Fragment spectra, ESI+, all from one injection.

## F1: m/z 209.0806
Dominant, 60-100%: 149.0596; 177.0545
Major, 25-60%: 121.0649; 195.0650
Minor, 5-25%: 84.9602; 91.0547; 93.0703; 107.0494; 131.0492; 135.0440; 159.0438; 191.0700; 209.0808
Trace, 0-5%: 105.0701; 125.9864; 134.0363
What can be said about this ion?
Ion formula C11H13O4+; adduct and structure open. Retention time: 2.6 min.
Fragment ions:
  91.0547 C7H7+
  93.0703 C7H9+
  107.0494 C7H7O+
  121.0649 C8H9O+ loss of C3H4O3
  131.0492 C9H7O+ loss of C2H6O3
  135.0440 C8H7O2+ loss of C3H6O2
  149.0596 C9H9O2+ loss of C2H4O2
  159.0438 C10H7O2+ loss of CH6O2
  177.0545 C10H9O3+ loss of CH4O
  191.0700 C11H11O3+ loss of H2O
  195.0650 C10H11O4+ loss of CH2
  209.0808 C11H13O4+ precursor

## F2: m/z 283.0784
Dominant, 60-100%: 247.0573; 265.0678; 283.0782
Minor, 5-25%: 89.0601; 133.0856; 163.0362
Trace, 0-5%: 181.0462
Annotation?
C11H16NaO7+; most likely C11H16O7 as [M+Na]+. No structure assigned. Likely class: Prenol lipids. Retention time: 2.7 min.
Fragment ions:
  89.0601 C4H9O2+
  133.0856 C6H13O3+
  163.0362 C7H8NaO3+
  265.0678 C11H14NaO6+ loss of H2O
  283.0782 C11H16NaO7+ precursor

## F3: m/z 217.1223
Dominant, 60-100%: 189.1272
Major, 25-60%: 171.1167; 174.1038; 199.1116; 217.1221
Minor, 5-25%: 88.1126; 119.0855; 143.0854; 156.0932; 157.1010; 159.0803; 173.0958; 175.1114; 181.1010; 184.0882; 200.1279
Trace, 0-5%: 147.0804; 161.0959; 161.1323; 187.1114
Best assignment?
Ion formula C14H17O2+; adduct and structure open. Retention time: 2.7 min.
Fragment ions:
  119.0855 C9H11+ loss of C5H6O2
  143.0854 C11H11+ loss of C3H6O2
  156.0932 C12H12+•
  157.1010 C12H13+ loss of C2H4O2
  159.0803 C11H11O+ loss of C3H6O
  161.1323 C12H17+ loss of C2O2
  171.1167 C13H15+ loss of CH2O2
  173.0958 C12H13O+ loss of C2H4O
  174.1038 C12H14O+•
  175.1114 C12H15O+ loss of C2H2O
  181.1010 C14H13+ loss of 2 H2O
  184.0882 C13H12O+•
  189.1272 C13H17O+ loss of CO
  199.1116 C14H15O+ loss of H2O
  217.1221 C14H17O2+ precursor

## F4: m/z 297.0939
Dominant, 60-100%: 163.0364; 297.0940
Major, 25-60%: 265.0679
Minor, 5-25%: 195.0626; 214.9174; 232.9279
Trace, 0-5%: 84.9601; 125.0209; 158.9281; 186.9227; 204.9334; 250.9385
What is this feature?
C12H18NaO7+; most likely C12H18O7 as [M+Na]+. No structure assigned. Retention time: 2.7 min.
Fragment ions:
  163.0364 C7H8NaO3+
  195.0626 C8H12NaO4+
  265.0679 C11H14NaO6+ loss of CH4O
  297.0940 C12H18NaO7+ precursor

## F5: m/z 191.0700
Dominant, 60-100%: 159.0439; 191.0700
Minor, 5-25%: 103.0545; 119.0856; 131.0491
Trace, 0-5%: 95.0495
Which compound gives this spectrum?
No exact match. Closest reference: Sinapyl alcohol, COc1cc(C=CCO)cc(OC)c1O ([M+H-H2O]+ 193.0859), shifted by -2.0157 (-H2). (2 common, 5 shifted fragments) That gives C11H11O3+. The scaffold is a hypothesis. May be an in-source fragment of F1. Retention time: 2.7 min.
Fragment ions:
  95.0495 C6H7O+ loss of C5H4O2
  103.0545 C8H7+ loss of C3H4O3
  119.0856 C9H11+ loss of C2O3
  131.0491 C9H7O+ loss of C2H4O2
  159.0439 C10H7O2+ loss of CH4O
  191.0700 C11H11O3+ precursor

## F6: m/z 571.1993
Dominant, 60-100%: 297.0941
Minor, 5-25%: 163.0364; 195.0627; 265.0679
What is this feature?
Ion formula C24H36NaO14+; adduct and structure open. Retention time: 2.7 min.
Fragment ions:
  163.0364 C7H8NaO3+
  195.0627 C8H12NaO4+
  265.0679 C11H14NaO6+
  297.0941 C12H18NaO7+

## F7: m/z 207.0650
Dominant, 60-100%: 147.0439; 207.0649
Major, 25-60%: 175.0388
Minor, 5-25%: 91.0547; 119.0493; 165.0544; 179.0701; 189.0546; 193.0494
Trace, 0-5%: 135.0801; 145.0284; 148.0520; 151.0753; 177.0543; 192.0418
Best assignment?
Ion formula C11H11O4+; adduct and structure open. Retention time: 2.7 min.
Fragment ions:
  91.0547 C7H7+
  119.0493 C8H7O+ loss of C3H4O3
  135.0801 C9H11O+ loss of C2O3
  145.0284 C9H5O2+ loss of C2H6O2
  147.0439 C9H7O2+ loss of C2H4O2
  151.0753 C9H11O2+ loss of C2O2
  165.0544 C9H9O3+ loss of C2H2O
  175.0388 C10H7O3+ loss of CH4O
  177.0543 C10H9O3+ loss of CH2O
  179.0701 C10H11O3+ loss of CO
  189.0546 C11H9O3+ loss of H2O
  193.0494 C10H9O4+ loss of CH2
  207.0649 C11H11O4+ precursor

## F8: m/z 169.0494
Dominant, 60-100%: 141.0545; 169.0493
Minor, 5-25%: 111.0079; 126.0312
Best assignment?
C8H9O4+; most likely C8H8O4 as [M+H]+. No structure assigned. Retention time: 2.7 min.
Fragment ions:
  111.0079 C5H3O3+ loss of C3H6O
  126.0312 C6H6O3+•
  141.0545 C7H9O3+ loss of CO
  169.0493 C8H9O4+ precursor
Structure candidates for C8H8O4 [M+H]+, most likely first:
  2,6-Dimethoxyquinone, COC1=CC(=O)C=C(OC)C1=O (30%)
  2,5-Dimethoxy-1,4-benzoquinone, COC1=CC(=O)C(OC)=CC1=O (17%)
  4,5-dimethoxycyclohexa-3,5-diene-1,2-dione, COC1=CC(=O)C(=O)C=C1OC (9%)
  3,5-dimethoxycyclohexa-3,5-diene-1,2-dione, COC1=CC(=O)C(=O)C(OC)=C1 (5%)
  none of these (39%)

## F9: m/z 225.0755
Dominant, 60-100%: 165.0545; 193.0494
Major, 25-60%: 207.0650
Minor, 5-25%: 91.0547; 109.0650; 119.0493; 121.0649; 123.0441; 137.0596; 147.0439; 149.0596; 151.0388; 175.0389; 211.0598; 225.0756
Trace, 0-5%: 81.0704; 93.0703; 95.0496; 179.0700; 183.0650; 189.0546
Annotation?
Ion formula C11H13O5+; adduct and structure open. Retention time: 2.7 min.
Fragment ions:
  91.0547 C7H7+
  95.0496 C6H7O+
  109.0650 C7H9O+
  119.0493 C8H7O+
  121.0649 C8H9O+
  123.0441 C7H7O2+
  137.0596 C8H9O2+ loss of C3H4O3
  147.0439 C9H7O2+ loss of C2H6O3
  149.0596 C9H9O2+ loss of C2H4O3
  151.0388 C8H7O3+ loss of C3H6O2
  165.0545 C9H9O3+ loss of C2H4O2
  175.0389 C10H7O3+ loss of CH6O2
  183.0650 C9H11O4+ loss of C2H2O
  189.0546 C11H9O3+ loss of 2 H2O
  193.0494 C10H9O4+ loss of CH4O
  207.0650 C11H11O4+ loss of H2O
  211.0598 C10H11O5+ loss of CH2
  225.0756 C11H13O5+ precursor

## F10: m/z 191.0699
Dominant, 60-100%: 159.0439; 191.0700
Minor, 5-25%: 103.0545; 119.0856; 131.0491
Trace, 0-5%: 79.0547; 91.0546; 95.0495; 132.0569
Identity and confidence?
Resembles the [M+H-H2O]+ spectrum of Sinapyl alcohol (COc1cc(C=CCO)cc(OC)c1O, m/z 193.0859); the precursor differs by -H2. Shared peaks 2, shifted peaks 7. Ion formula C11H11O3+. The link is tentative. Retention time: 2.8 min.
Fragment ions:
  79.0547 C6H7+
  91.0546 C7H7+
  95.0495 C6H7O+ loss of C5H4O2
  103.0545 C8H7+ loss of C3H4O3
  119.0856 C9H11+ loss of C2O3
  131.0491 C9H7O+ loss of C2H4O2
  159.0439 C10H7O2+ loss of CH4O
  191.0700 C11H11O3+ precursor

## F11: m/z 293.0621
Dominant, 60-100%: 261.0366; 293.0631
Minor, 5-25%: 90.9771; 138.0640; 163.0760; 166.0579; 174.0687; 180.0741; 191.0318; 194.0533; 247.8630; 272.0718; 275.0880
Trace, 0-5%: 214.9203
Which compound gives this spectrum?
Unassigned. Retention time: 2.8 min.

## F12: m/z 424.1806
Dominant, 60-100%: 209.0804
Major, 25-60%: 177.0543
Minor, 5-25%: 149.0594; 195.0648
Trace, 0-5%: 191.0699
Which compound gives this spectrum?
C17H30NO11+; most likely C17H26O11 as [M+NH4]+. No structure assigned. Likely class: Prenol lipids. Retention time: 2.8 min.
Fragment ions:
  149.0594 C9H9O2+
  177.0543 C10H9O3+
  195.0648 C10H11O4+
  209.0804 C11H13O4+
Structure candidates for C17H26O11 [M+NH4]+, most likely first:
  Ipolamiide, COC(=O)C1=COC(OC2OC(CO)C(O)C(O)C2O)C2C(C)(O)CCC12O (29%)
  5,9-epi-penstemoside, COC(=O)C1=COC(OC2OC(CO)C(O)C(O)C2O)C2C(C)CC(O)C12O (6%)
  Shanzhiside methyl ester, COC(=O)C1=COC(OC2OC(CO)C(O)C(O)C2O)C2C1C(O)CC2(C)O (6%)
  none of these (59%)

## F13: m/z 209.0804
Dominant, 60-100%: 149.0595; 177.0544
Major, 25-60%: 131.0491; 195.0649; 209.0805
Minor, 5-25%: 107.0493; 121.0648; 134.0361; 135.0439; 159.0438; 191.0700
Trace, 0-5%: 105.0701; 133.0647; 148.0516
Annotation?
Ion formula C11H13O4+; adduct and structure open. May be an in-source fragment. Retention time: 2.8 min.
Fragment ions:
  107.0493 C7H7O+
  121.0648 C8H9O+ loss of C3H4O3
  131.0491 C9H7O+ loss of C2H6O3
  133.0647 C9H9O+ loss of C2H4O3
  135.0439 C8H7O2+ loss of C3H6O2
  149.0595 C9H9O2+ loss of C2H4O2
  159.0438 C10H7O2+ loss of CH6O2
  177.0544 C10H9O3+ loss of CH4O
  191.0700 C11H11O3+ loss of H2O
  195.0649 C10H11O4+ loss of CH2
  209.0805 C11H13O4+ precursor

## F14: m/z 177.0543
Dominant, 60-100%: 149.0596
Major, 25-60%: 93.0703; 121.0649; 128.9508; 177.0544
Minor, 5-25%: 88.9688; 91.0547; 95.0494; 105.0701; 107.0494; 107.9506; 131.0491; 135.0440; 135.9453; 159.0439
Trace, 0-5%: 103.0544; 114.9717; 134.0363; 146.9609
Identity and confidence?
Best ion formula, uncertain: C10H9O3+. Retention time: 2.8 min.
Fragment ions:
  91.0547 C7H7+ loss of C3H2O3
  93.0703 C7H9+ loss of C3O3
  95.0494 C6H7O+ loss of C4H2O2
  103.0544 C8H7+ loss of C2H2O3
  105.0701 C8H9+ loss of C2O3
  107.0494 C7H7O+ loss of C3H2O2
  121.0649 C8H9O+ loss of C2O2
  131.0491 C9H7O+ loss of CH2O2
  135.0440 C8H7O2+ loss of C2H2O
  149.0596 C9H9O2+ loss of CO
  159.0439 C10H7O2+ loss of H2O
  177.0544 C10H9O3+ precursor

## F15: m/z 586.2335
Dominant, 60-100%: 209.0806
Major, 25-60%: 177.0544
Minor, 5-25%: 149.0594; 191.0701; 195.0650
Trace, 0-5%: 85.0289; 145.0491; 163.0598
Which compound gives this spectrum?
C23H40NO16+; most likely C23H36O16 as [M+NH4]+. No structure assigned. Retention time: 2.9 min.
Fragment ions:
  149.0594 C9H9O2+
  163.0598 C6H11O5+
  177.0544 C10H9O3+
  191.0701 C11H11O3+
  195.0650 C10H11O4+
  209.0806 C11H13O4+
Structure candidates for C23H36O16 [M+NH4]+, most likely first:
  COC(=O)C1=COC(OC2OC(COC3OC(CO)C(O)C(O)C3O)C(O)C(O)C2O)C2C(C)(O)CCC12O (12%)
  COC(=O)C1=COC(OC2OC(COC3OC(CO)C(O)C(O)C3O)C(O)C(O)C2O)C2C(C)C(O)CC12O (6%)
  none of these (82%)

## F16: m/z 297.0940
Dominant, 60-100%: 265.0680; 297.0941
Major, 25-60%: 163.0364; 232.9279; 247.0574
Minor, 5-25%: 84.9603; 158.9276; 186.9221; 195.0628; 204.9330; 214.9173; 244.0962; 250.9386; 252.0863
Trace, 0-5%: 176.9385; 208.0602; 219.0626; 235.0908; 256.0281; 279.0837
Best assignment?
Ion formula C12H18NaO7+; adduct and structure open. This ion alone may not settle the call. Retention time: 2.9 min.
Fragment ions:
  163.0364 C7H8NaO3+
  195.0628 C8H12NaO4+
  219.0626 C10H12NaO4+ loss of C2H6O3
  265.0680 C11H14NaO6+ loss of CH4O
  279.0837 C12H16NaO6+ loss of H2O
  297.0941 C12H18NaO7+ precursor

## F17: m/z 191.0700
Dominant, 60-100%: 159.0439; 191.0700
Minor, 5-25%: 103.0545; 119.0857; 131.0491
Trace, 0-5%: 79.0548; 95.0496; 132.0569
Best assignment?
Level 3: related to the [M+H-H2O]+ ion of Sinapyl alcohol, COc1cc(C=CCO)cc(OC)c1O, with -H2 (-2.0157 Da). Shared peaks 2, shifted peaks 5. That gives C11H11O3+. Treat the relationship as a lead only. Retention time: 2.9 min.
Fragment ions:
  79.0548 C6H7+
  95.0496 C6H7O+ loss of C5H4O2
  103.0545 C8H7+ loss of C3H4O3
  119.0857 C9H11+ loss of C2O3
  131.0491 C9H7O+ loss of C2H4O2
  159.0439 C10H7O2+ loss of CH4O
  191.0700 C11H11O3+ precursor

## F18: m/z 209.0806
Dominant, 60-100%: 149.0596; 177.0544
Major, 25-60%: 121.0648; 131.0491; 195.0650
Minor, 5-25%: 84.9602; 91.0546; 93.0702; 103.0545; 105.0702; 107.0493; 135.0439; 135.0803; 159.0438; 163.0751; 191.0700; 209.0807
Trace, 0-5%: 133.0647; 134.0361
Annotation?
Ion formula C11H13O4+; adduct and structure open. May be an in-source fragment. Retention time: 2.9 min.
Fragment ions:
  91.0546 C7H7+
  93.0702 C7H9+
  103.0545 C8H7+
  105.0702 C8H9+
  107.0493 C7H7O+
  121.0648 C8H9O+ loss of C3H4O3
  131.0491 C9H7O+ loss of C2H6O3
  133.0647 C9H9O+ loss of C2H4O3
  135.0439 C8H7O2+ loss of C3H6O2
  135.0803 C9H11O+ loss of C2H2O3
  149.0596 C9H9O2+ loss of C2H4O2
  159.0438 C10H7O2+ loss of CH6O2
  163.0751 C10H11O2+ loss of CH2O2
  177.0544 C10H9O3+ loss of CH4O
  191.0700 C11H11O3+ loss of H2O
  195.0650 C10H11O4+ loss of CH2
  209.0807 C11H13O4+ precursor

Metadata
Species: Stachytarpheta cayennensis
MS platform: Q Exactive
Extract: methanol-water (4:1)
Material: plant
Latitude and longitude as deposited: 21.62 N, 158.01 W
Method: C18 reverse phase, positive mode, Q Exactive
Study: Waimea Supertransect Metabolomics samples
